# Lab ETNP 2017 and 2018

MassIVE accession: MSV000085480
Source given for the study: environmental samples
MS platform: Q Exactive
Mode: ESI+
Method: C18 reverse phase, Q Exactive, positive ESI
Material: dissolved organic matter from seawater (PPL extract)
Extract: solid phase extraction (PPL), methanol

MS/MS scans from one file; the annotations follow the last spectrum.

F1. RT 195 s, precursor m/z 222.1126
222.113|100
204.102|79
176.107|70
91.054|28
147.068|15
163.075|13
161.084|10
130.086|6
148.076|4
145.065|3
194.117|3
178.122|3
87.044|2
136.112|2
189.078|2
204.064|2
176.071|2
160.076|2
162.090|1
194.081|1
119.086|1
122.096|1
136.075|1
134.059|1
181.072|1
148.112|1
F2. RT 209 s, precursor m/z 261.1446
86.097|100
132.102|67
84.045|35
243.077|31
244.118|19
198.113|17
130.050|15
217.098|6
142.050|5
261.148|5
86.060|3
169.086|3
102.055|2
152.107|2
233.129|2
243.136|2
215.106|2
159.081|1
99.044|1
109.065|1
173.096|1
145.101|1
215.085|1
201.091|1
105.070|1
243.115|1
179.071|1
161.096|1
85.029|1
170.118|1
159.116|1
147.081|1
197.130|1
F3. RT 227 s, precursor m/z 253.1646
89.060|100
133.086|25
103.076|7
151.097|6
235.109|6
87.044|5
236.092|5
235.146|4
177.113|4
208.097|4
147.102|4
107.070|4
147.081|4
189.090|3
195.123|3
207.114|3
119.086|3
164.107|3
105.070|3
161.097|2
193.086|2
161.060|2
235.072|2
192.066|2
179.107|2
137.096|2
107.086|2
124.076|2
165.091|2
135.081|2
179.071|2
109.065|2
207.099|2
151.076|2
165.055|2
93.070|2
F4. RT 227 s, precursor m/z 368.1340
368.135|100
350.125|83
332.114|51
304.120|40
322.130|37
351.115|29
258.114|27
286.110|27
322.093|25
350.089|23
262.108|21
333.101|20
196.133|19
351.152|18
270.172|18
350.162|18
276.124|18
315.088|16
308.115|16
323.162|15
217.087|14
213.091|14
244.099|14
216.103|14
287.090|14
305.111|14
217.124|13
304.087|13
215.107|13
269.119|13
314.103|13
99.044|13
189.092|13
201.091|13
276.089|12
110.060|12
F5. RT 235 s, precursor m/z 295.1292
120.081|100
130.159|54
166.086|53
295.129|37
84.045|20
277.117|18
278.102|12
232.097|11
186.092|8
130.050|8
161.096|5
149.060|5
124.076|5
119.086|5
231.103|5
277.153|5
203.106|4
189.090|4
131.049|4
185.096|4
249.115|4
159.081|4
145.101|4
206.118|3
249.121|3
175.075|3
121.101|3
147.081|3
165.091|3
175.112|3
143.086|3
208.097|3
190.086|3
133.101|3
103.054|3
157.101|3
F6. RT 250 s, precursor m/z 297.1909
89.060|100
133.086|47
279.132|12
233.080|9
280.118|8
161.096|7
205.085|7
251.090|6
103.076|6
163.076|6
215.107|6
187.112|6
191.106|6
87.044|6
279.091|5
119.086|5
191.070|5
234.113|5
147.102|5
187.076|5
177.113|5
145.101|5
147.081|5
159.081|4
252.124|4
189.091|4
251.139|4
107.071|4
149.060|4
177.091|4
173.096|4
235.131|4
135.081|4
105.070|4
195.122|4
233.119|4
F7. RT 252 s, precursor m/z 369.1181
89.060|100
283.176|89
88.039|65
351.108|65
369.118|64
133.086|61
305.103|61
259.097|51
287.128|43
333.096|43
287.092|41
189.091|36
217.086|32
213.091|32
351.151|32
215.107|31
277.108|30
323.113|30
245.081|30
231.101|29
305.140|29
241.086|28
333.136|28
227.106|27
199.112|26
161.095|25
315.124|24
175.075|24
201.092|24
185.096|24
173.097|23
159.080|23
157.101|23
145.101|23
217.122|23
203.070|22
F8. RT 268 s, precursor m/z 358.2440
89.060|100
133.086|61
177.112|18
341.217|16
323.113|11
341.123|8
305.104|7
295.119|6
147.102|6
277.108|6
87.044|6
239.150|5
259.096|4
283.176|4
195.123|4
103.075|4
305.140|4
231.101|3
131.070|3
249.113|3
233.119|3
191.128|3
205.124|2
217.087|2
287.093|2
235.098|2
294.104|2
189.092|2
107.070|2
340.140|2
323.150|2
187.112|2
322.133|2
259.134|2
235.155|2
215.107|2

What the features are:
F1 (222.1126): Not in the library, but it fragments like 5-Methylmellein (Cc1ccc(O)c2c1CC(C)OC2=O) offset by +29.0265 = +CH3N. (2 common, 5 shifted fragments) So [M+H]+ of C12H15NO3. Treat the relationship as a lead only.
Peak assignments: 222.113: C12H16NO3+ (precursor) | 204.102: C12H14NO2+ (loss of H2O) | 176.107: C11H14NO+ (loss of CH2O2) | 161.084: C10H11NO+• | 148.112: C10H14N+ (loss of C2H2O3) | 136.075: C8H10NO+ (loss of C4H6O2) | 119.086: C9H11+ | 91.054: C7H7+
F2 (261.1446): Ion C11H21N2O5+, likely [M+H]+ of C11H20N2O5; structure open. Confidence 0.98.
Possible structures for C11H20N2O5 [M+H]+ (probability): gamma-Glutamylleucine, CC(C)CC(NC(=O)CCC(N)C(=O)O)C(=O)O, p=0.30 | gamma-Glu-Ile, CCC(C)C(NC(=O)CCC(N)C(=O)O)C(=O)O, p=0.11 | not listed, p=0.59
Peak assignments: 244.118: C11H18NO5+ (loss of NH3) | 198.113: C10H16NO3+ (loss of CH5NO2) | 142.050: C6H8NO3+ | 132.102: C6H14NO2+ | 130.050: C5H8NO3+ | 86.097: C5H12N+ | 84.045: C4H6NO+
F3 (253.1646): Ion C11H25O6+, likely [M+H]+ of C11H24O6; structure open.
Peak assignments: 177.113: C8H17O4+ (loss of C3H8O2) | 151.097: C6H15O4+ | 133.086: C6H13O3+ | 103.076: C5H11O2+ | 89.060: C4H9O2+ | 87.044: C4H7O2+
F4 (368.1340): Composition C17H22NO8+; not identified further. Confidence 0.98.
Peak assignments: 368.135: C17H22NO8+ (precursor) | 350.125: C17H20NO7+ (loss of H2O) | 332.114: C17H18NO6+ (loss of 2 H2O) | 322.093: C15H16NO7+ (loss of C2H6O) | 315.088: C17H15O6+ (loss of 2 H2O + NH3) | 314.103: C17H16NO5+ (loss of 3 H2O) | 305.111: C12H19NO8+• | 276.124: C15H18NO4+ (loss of C2H4O4) | 262.108: C14H16NO4+ | 217.087: C13H13O3+ | 216.103: C13H14NO2+ | 215.107: C14H15O2+ | 213.091: C14H13O2+ | 201.091: C13H13O2+ | 196.133: C11H18NO2+ | 189.092: C12H13O2+ | 110.060: C6H8NO+ | 99.044: C5H7O2+
F5 (295.1292): Glutamylphenylalanine, NC(CCC(=O)NC(Cc1ccccc1)C(=O)O)C(=O)O; C14H18N2O5, [M+H]+. No standard was run.
Possible structures for C14H18N2O5 [M+H]+ (probability): Glutamylphenylalanine, NC(CCC(=O)NC(Cc1ccccc1)C(=O)O)C(=O)O, p=0.95 | not listed, p=0.05
Peak assignments: 295.129: C14H19N2O5+ (precursor) | 278.102: C14H16NO5+ (loss of NH3) | 232.097: C13H14NO3+ (loss of CH5NO2) | 186.092: C12H12NO+ | 166.086: C9H12NO2+ (piece *NC(Cc1ccccc1)C(=O)O) | 161.096: C11H13O+ | 149.060: C9H9O2+ (piece *C(Cc1ccccc1)C(=O)O) | 131.049: C9H7O+ | 130.050: C5H8NO3+ (piece *C(=O)CCC(N)C(=O)O) | 124.076: C7H10NO+ | 120.081: C8H10N+ phenylalanine immonium | 119.086: C9H11+ | 84.045: C4H6NO+
F6 (297.1909): Ion C13H29O7+, likely [M+H]+ of C13H28O7; structure open. Class: Organooxygen compounds. Confidence 0.96.
Peak assignments: 177.113: C8H17O4+ | 163.076: C10H11O2+ | 161.096: C11H13O+ | 159.081: C11H11O+ | 149.060: C9H9O2+ | 147.102: C7H15O3+ | 147.081: C10H11O+ | 145.101: C11H13+ | 133.086: C6H13O3+ | 119.086: C9H11+ | 107.071: C4H11O3+ | 103.076: C5H11O2+ | 89.060: C4H9O2+ | 87.044: C4H7O2+
F7 (369.1181): Ion C17H21O9+, likely [M+H]+ of C17H20O9; structure open.
Peak assignments: 369.118: C17H21O9+ (precursor) | 351.108: C17H19O8+ (loss of H2O) | 333.096: C17H17O7+ (loss of 2 H2O) | 323.113: C16H19O7+ (loss of CH2O2) | 305.103: C16H17O6+ (loss of CH2O2 + H2O) | 287.092: C16H15O5+ (loss of CH6O4) | 277.108: C15H17O5+ (loss of C2H4O4) | 259.097: C15H15O4+ | 245.081: C14H13O4+ | 241.086: C15H13O3+ | 231.101: C14H15O3+ | 227.106: C15H15O2+ | 217.122: C14H17O2+ | 217.086: C13H13O3+ | 215.107: C14H15O2+ | 213.091: C14H13O2+ | 203.070: C12H11O3+ | 201.092: C13H13O2+ | 199.112: C14H15O+ | 189.091: C12H13O2+ | 185.096: C13H13O+ | 175.075: C11H11O2+ | 173.097: C12H13O+ | 161.095: C11H13O+ | 159.080: C11H11O+ | 157.101: C12H13+ | 145.101: C11H13+ | 133.086: C6H13O3+ | 89.060: C4H9O2+
F8 (358.2440): Ion C15H36NO8+, likely [M+NH4]+ of C15H32O8; structure open. Confidence 0.99.
Possible structures for C15H32O8 [M+NH4]+ (probability): COCCOCCOCCOCCOCCOCCOCCO, p=0.08 | OCCCOCCOCCOCCOCCOCCOCCO, p=0.05 | not listed, p=0.87
Peak assignments: 341.217: C15H33O8+ (loss of NH3) | 283.176: C12H27O7+ (loss of C3H9NO) | 239.150: C10H23O6+ | 195.123: C8H19O5+ | 177.112: C8H17O4+ | 147.102: C7H15O3+ | 133.086: C6H13O3+ | 89.060: C4H9O2+ | 87.044: C4H7O2+
